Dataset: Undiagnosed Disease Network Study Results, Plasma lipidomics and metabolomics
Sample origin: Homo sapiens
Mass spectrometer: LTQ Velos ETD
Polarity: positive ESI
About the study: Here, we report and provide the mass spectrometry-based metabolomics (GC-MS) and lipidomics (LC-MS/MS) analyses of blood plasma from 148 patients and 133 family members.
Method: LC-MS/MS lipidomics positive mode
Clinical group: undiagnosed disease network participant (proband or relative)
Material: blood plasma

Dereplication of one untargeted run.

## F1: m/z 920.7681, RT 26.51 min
93.0697,0.34 [C7H9+]
95.0854,0.52 [C7H11+]
109.1011,0.33 [C8H13+]
121.1013,0.44 [C9H13+]
133.1014,0.31 [C10H13+]
573.4888,0.36 [C37H65O4+]
597.4881,0.45 [C39H65O4+]
599.5037,0.52 [C39H67O4+]
623.5046,1.00 [C41H67O4+]
625.5197,0.55 [C41H69O4+]
Result: [M+NH4]+ of TG 56:8, C59H98O6 (rule-based lipid annotation).

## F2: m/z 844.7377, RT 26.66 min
545.4554,0.09 [C35H61O4+]
547.4727,0.78 [C35H63O4+]
549.4704,0.06
573.4843,0.20
599.4873,0.59
601.5222,0.04
809.6909,0.08
827.6957,1.00
Result: [M+NH4]+ of TG 50:4, C53H94O6 (rule-based lipid annotation).

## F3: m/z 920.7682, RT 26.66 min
91.0539,0.37 [C7H7+]
95.0853,0.52 [C7H11+]
119.0855,0.34 [C9H11+]
121.1011,0.35 [C9H13+]
133.1013,0.32 [C10H13+]
203.1795,0.33 [C15H23+]
337.2740,0.57 [C21H37O3+]
599.5037,1.00 [C39H67O4+]
601.5193,0.53 [C39H69O4+]
623.5040,0.43 [C41H67O4+]
Result: Level 3: TG 56:8 | C59H98O6 | [M+NH4]+.

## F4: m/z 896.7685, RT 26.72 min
95.0854,0.24 [C7H11+]
109.1011,0.13 [C8H13+]
121.1013,0.09 [C9H13+]
123.1169,0.11 [C9H15+]
161.1326,0.08 [C12H17+]
263.2373,0.21 [C18H31O+]
337.2750,0.08 [C21H37O3+]
599.5035,1.00 [C39H67O4+]
600.5074,0.64
880.7496,0.11 [C57H100O6+•]
Result: [M+NH4]+ of TG 54:6, C57H98O6 (rule-based lipid annotation).

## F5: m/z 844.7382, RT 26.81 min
95.0853,0.34 [C7H11+]
109.1011,0.24 [C8H13+]
121.1011,0.20 [C9H13+]
545.4572,0.28 [C35H61O4+]
547.4722,1.00 [C35H63O4+]
549.4878,0.76 [C35H65O4+]
571.4723,0.36 [C37H63O4+]
573.4882,0.34 [C37H65O4+]
575.5040,0.24 [C37H67O4+]
599.5037,0.53 [C39H67O4+]
Result: Level 3: TG 50:4 | C53H94O6 | [M+NH4]+.

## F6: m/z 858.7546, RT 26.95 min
95.0853,0.15 [C7H11+]
109.1010,0.11 [C8H13+]
121.1012,0.06 [C9H13+]
123.1168,0.08 [C9H15+]
135.1170,0.05 [C10H15+]
225.2213,0.05 [C15H29O+]
263.2370,0.15 [C18H31O+]
561.4882,1.00 [C36H65O4+]
587.5037,0.05 [C38H67O4+]
599.5034,0.47 [C39H67O4+]
Result: triacylglycerol; TG 51:4; C54H96O6; [M+NH4]+.

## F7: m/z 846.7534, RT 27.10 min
95.0853,0.20 [C7H11+]
109.1011,0.16 [C8H13+]
123.1168,0.12 [C9H15+]
135.1167,0.12 [C10H15+]
265.2524,0.11 [C18H33O+]
547.4725,0.71 [C35H63O4+]
549.4883,1.00 [C35H65O4+]
573.4892,0.34 [C37H65O4+]
575.5043,0.54 [C37H67O4+]
601.5201,0.56 [C39H69O4+]
Result: Lipid: TG 50:3 (C53H96O6, [M+NH4]+). Only the total of carbons and double bonds is known.

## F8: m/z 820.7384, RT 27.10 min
95.0853,0.29 [C7H11+]
109.1011,0.23 [C8H13+]
123.1168,0.15 [C9H15+]
521.4570,1.00 [C33H61O4+]
523.4720,0.81 [C33H63O4+]
547.4721,0.96 [C35H63O4+]
549.4876,0.56 [C35H65O4+]
575.5038,1.00 [C37H67O4+]
577.5193,0.16 [C37H69O4+]
603.5348,0.23 [C39H71O4+]
Result: triacylglycerol; TG 48:2; C51H94O6; [M+NH4]+. Only the total of carbons and double bonds is known.
